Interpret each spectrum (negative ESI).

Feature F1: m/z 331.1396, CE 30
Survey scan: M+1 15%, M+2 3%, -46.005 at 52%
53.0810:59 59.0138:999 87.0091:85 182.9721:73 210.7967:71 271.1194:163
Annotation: Ion formula C15H23O8-; adduct and structure open. Confidence 0.99. Elutes at 17.5 min.
Peaks:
- 59.0138 C2H3O2-
- 87.0091 C3H3O3-
- 271.1194 C13H19O6- (loss of C2H4O2)

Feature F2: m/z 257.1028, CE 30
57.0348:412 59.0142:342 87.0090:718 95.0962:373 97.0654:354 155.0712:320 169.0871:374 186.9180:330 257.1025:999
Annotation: Ion formula C12H17O6-; adduct and structure open. Confidence 0.94. Elutes at 17.5 min.
Peaks:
- 57.0348 C3H5O-
- 59.0142 C2H3O2-
- 87.0090 C3H3O3-
- 97.0654 C6H9O-
- 155.0712 C8H11O3-
- 169.0871 C9H13O3- (loss of C3H4O3)
- 257.1025 C12H17O6- (precursor)

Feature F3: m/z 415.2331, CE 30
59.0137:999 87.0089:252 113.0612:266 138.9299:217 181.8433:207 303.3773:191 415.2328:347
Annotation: Ion formula C21H35O8-; adduct and structure open. Confidence 0.98. Elutes at 17.5 min.
Peaks:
- 59.0137 C2H3O2-
- 87.0089 C3H3O3-
- 113.0612 C6H9O2-
- 415.2328 C21H35O8- (precursor)

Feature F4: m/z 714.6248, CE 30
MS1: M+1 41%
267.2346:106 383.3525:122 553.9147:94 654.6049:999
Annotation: Ion formula C42H84NO7-; adduct and structure open. Confidence 0.96. Elutes at 17.5 min.
Peaks:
- 383.3525 C24H47O3-
- 654.6049 C40H80NO5- (loss of C2H4O2)

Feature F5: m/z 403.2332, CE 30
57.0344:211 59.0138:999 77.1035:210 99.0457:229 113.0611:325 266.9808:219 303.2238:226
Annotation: Ion formula C20H35O8-; adduct and structure open. Confidence 0.99. Elutes at 17.5 min.
Peaks:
- 57.0344 C3H5O-
- 59.0138 C2H3O2-
- 99.0457 C5H7O2-
- 113.0611 C6H9O2-

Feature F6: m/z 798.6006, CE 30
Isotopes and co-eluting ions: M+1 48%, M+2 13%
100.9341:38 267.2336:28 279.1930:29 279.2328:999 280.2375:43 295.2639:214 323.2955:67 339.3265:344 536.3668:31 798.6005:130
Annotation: phosphatidylethanolamine; PE 18:2_22:0; C45H86NO8P; [M-H]-. Elutes at 17.5 min.
Peaks:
- 279.2328 C18H31O2-
- 295.2639 C19H35O2-
- 323.2955 C21H39O2-
- 339.3265 C22H43O2-
- 798.6005 C45H85NO8P- (precursor)

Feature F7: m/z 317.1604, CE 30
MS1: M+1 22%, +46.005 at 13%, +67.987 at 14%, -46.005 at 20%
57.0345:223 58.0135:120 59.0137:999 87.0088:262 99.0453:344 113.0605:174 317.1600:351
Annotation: Ion formula C15H25O7-; adduct and structure open. Confidence 0.92. Elutes at 17.5 min.
Peaks:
- 57.0345 C3H5O-
- 59.0137 C2H3O2-
- 87.0088 C3H3O3-
- 99.0453 C5H7O2-
- 113.0605 C6H9O2-
- 317.1600 C15H25O7- (precursor)

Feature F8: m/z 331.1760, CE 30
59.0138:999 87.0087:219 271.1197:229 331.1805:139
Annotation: Ion formula C16H27O7-; adduct and structure open. Confidence 0.98. Elutes at 17.6 min.
Peaks:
- 59.0138 C2H3O2-
- 87.0087 C3H3O3-

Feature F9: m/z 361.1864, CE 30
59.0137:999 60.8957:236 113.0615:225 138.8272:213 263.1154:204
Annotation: Ion formula C17H29O8-; adduct and structure open. Confidence 0.96. Elutes at 17.6 min.
Peaks:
- 59.0137 C2H3O2-
- 113.0615 C6H9O2-

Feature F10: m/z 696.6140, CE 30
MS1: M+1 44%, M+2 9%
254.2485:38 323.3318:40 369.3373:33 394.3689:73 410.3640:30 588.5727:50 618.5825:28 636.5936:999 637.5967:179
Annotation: Ion formula C42H82NO6-; adduct and structure open. Confidence 1.00. Elutes at 17.6 min.
Peaks:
- 323.3318 C22H43O-
- 394.3689 C25H48NO2-
- 588.5727 C39H74NO2-
- 636.5936 C40H78NO4- (loss of C2H4O2)

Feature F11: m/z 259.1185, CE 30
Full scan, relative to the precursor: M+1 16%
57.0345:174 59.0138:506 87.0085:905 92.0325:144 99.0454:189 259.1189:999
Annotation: Ion formula C12H19O6-; adduct and structure open. Confidence 0.99. Elutes at 17.6 min.
Peaks:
- 57.0345 C3H5O-
- 59.0138 C2H3O2-
- 87.0085 C3H3O3-
- 99.0454 C5H7O2-
- 259.1189 C12H19O6- (precursor)

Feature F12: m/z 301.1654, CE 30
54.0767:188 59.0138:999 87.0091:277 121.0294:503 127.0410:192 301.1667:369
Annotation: Ion formula C15H25O6-; adduct and structure open. Confidence 0.98. Elutes at 17.6 min.
Peaks:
- 59.0138 C2H3O2-
- 87.0091 C3H3O3-
- 121.0294 C7H5O2-
- 301.1667 C15H25O6- (precursor)

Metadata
Organism or sample type: Caenorhabditis elegans
Mass spectrometer: Thermo Orbitrap ID-X Tribrid
Method: negative mode lipidomics, C18
Medium: NGM plates with OP50, 51 mM NaCl
Time: day 1 adult
Genotype: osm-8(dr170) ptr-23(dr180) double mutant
Material: whole worms (day 1 adults)
Run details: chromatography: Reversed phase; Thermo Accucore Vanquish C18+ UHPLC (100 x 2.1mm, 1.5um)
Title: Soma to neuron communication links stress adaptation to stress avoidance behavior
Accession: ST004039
